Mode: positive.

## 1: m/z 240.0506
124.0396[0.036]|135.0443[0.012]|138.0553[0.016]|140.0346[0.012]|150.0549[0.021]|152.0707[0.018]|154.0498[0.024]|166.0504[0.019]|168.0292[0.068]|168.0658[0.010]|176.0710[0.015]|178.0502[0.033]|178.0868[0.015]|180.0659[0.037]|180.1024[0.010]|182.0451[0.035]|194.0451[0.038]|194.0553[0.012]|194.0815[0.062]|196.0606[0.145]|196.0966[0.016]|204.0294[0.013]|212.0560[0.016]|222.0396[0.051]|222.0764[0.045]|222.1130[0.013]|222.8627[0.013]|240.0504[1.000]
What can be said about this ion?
Composition C10H10NO6+; not identified further. Eluted at 1.0 min.
Annotated peaks: 240.0504 = C10H10NO6+ precursor | 212.0560 = C9H10NO5+ loss of CO | 204.0294 = C10H6NO4+ loss of 2 H2O | 196.0606 = C9H10NO4+ loss of CO2 | 194.0451 = C9H8NO4+ loss of CH2O2 | 182.0451 = C8H8NO4+ loss of C2H2O2 | 178.0502 = C9H8NO3+ loss of CH2O3 | 168.0658 = C8H10NO3+ loss of C2O3 | 168.0292 = C7H6NO4+ loss of C3H4O2 | 166.0504 = C8H8NO3+ loss of C2H2O3 | 154.0498 = C7H8NO3+ loss of C3H2O3 | 152.0707 = C8H10NO2+ loss of C2O4 | 150.0549 = C8H8NO2+ loss of C2H2O4 | 140.0346 = C6H6NO3+ | 138.0553 = C7H8NO2+ | 135.0443 = C8H7O2+ | 124.0396 = C6H6NO2+

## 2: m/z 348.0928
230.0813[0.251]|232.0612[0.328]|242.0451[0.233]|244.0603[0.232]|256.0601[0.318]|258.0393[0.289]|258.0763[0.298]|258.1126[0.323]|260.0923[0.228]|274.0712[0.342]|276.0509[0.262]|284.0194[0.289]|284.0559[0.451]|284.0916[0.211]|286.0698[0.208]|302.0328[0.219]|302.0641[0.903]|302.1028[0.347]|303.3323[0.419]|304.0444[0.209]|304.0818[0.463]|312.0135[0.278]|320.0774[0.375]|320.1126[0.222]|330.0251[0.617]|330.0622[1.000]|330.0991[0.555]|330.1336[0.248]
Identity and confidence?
Unassigned. Eluted at 1.2 min.

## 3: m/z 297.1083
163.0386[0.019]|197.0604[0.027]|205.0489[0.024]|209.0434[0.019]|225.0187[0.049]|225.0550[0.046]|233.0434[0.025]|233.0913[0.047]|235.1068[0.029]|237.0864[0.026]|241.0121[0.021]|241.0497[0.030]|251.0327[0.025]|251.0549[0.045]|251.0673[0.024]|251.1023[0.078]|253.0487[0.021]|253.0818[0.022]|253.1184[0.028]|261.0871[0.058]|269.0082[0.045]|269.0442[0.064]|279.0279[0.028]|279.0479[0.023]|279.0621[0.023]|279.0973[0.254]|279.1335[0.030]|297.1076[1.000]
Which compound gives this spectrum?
Not annotated. Eluted at 1.3 min.

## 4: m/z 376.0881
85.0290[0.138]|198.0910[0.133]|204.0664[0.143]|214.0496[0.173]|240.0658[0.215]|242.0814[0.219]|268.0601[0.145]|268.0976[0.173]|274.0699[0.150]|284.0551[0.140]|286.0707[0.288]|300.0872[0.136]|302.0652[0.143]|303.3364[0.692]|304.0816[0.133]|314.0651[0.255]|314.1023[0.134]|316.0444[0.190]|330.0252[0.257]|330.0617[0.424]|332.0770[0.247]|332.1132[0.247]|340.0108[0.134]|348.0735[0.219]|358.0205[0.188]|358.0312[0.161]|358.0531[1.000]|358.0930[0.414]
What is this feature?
Unknown. Eluted at 1.2 min.

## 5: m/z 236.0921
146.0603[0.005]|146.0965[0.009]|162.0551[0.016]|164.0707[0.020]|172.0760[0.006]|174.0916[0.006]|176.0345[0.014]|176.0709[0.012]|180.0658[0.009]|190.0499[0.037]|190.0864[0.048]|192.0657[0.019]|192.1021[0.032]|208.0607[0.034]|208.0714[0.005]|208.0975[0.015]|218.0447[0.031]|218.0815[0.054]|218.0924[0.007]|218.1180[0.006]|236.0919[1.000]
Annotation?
Composition C12H14NO4+; not identified further. Eluted at 1.2 min.
Annotated peaks: 236.0919 = C12H14NO4+ precursor | 218.0815 = C12H12NO3+ loss of H2O | 208.0975 = C11H14NO3+ loss of CO | 208.0607 = C10H10NO4+ loss of C2H4 | 192.1021 = C11H14NO2+ loss of CO2 | 192.0657 = C10H10NO3+ loss of C2H4O | 190.0864 = C11H12NO2+ loss of CH2O2 | 190.0499 = C10H8NO3+ loss of C2H6O | 180.0658 = C9H10NO3+ loss of C3H4O | 176.0709 = C10H10NO2+ loss of C2H4O2 | 176.0345 = C9H6NO3+ loss of C3H8O | 174.0916 = C11H12NO+ loss of CH2O3 | 172.0760 = C11H10NO+ loss of CH2O2 + H2O | 164.0707 = C9H10NO2+ loss of C3H4O2 | 162.0551 = C9H8NO2+ loss of C3H6O2 | 146.0965 = C10H12N+ loss of C2H2O4 | 146.0603 = C9H8NO+ loss of C3H6O3

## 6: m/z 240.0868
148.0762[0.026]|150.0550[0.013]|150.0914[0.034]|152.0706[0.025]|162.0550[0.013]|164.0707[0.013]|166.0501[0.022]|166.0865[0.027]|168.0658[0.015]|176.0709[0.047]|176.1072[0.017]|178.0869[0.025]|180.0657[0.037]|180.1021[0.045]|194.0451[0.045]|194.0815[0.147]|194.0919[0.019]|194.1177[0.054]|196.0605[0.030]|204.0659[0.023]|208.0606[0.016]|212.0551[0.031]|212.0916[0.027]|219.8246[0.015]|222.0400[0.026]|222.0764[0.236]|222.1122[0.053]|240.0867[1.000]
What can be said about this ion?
Composition C11H14NO5+; not identified further. Eluted at 1.2 min.
Annotated peaks: 240.0867 = C11H14NO5+ precursor | 222.0764 = C11H12NO4+ loss of H2O | 208.0606 = C10H10NO4+ loss of CH4O | 204.0659 = C11H10NO3+ loss of 2 H2O | 196.0605 = C9H10NO4+ loss of C2H4O | 194.0815 = C10H12NO3+ loss of CH2O2 | 194.0451 = C9H8NO4+ loss of C2H6O | 180.0657 = C9H10NO3+ loss of C2H4O2 | 178.0869 = C10H12NO2+ loss of CH2O3 | 176.0709 = C10H10NO2+ loss of CH2O2 + H2O | 168.0658 = C8H10NO3+ loss of C3H4O2 | 166.0865 = C9H12NO2+ loss of C2H2O3 | 166.0501 = C8H8NO3+ loss of C3H6O2 | 164.0707 = C9H10NO2+ loss of C2H4O3 | 162.0550 = C9H8NO2+ loss of C2H6O3 | 152.0706 = C8H10NO2+ loss of C3H4O3 | 150.0914 = C9H12NO+ loss of C2H2O4 | 150.0550 = C8H8NO2+ loss of C3H6O3 | 148.0762 = C9H10NO+ loss of C2H4O4

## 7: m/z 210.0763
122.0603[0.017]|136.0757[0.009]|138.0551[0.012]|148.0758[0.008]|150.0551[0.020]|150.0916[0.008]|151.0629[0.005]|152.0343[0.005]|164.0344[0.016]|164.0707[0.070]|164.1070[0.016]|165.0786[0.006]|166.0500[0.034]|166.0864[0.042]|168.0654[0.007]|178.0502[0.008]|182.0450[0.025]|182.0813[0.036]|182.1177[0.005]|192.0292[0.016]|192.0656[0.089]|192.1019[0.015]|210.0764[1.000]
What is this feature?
Composition C10H12NO4+; not identified further. Eluted at 1.1 min.
Annotated peaks: 210.0764 = C10H12NO4+ precursor | 192.0656 = C10H10NO3+ loss of H2O | 182.0813 = C9H12NO3+ loss of CO | 182.0450 = C8H8NO4+ loss of C2H4 | 178.0502 = C9H8NO3+ loss of CH4O | 168.0654 = C8H10NO3+ loss of C2H2O | 166.0864 = C9H12NO2+ loss of CO2 | 166.0500 = C8H8NO3+ loss of C2H4O | 164.0707 = C9H10NO2+ loss of CH2O2 | 164.0344 = C8H6NO3+ loss of C2H6O | 152.0343 = C7H6NO3+ loss of C3H6O | 150.0551 = C8H8NO2+ loss of C2H4O2 | 148.0758 = C9H10NO+ loss of CH2O3 | 138.0551 = C7H8NO2+ loss of C3H4O2 | 136.0757 = C8H10NO+ loss of C2H2O3 | 122.0603 = C7H8NO+ loss of C3H4O3

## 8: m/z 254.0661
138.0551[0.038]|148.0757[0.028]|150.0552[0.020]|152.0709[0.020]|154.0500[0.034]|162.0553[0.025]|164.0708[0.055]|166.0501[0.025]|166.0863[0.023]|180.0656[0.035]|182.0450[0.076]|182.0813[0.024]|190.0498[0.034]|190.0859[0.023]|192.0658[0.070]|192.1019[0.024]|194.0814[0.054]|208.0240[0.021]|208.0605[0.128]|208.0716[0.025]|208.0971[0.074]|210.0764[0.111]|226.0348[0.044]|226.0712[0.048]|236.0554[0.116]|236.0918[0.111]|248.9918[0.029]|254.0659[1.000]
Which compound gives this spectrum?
Composition C11H12NO6+; not identified further. Eluted at 1.0 min.
Annotated peaks: 254.0659 = C11H12NO6+ precursor | 236.0554 = C11H10NO5+ loss of H2O | 226.0712 = C10H12NO5+ loss of CO | 226.0348 = C9H8NO6+ loss of C2H4 | 210.0764 = C10H12NO4+ loss of CO2 | 208.0605 = C10H10NO4+ loss of CH2O2 | 208.0240 = C9H6NO5+ loss of C2H6O | 192.0658 = C10H10NO3+ loss of CH2O3 | 190.0498 = C10H8NO3+ loss of CH2O2 + H2O | 182.0813 = C9H12NO3+ loss of C2O3 | 182.0450 = C8H8NO4+ loss of C3H4O2 | 180.0656 = C9H10NO3+ loss of C2H2O3 | 166.0863 = C9H12NO2+ loss of C2O4 | 166.0501 = C8H8NO3+ loss of C3H4O3 | 164.0708 = C9H10NO2+ loss of C2H2O4 | 162.0553 = C9H8NO2+ loss of C2H4O4 | 154.0500 = C7H8NO3+ | 152.0709 = C8H10NO2+ | 150.0552 = C8H8NO2+ | 148.0757 = C9H10NO+ | 138.0551 = C7H8NO2+

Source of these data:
Instrument: Orbitrap QExactive HF
Preparation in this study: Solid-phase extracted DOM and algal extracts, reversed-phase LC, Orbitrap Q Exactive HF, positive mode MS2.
Material: Suwannee River NOM reference standard
Run type: standard
Study: DOM Interlab-LCMS 2021 - lab15
Tags: DOM, Interlab Study
Accession: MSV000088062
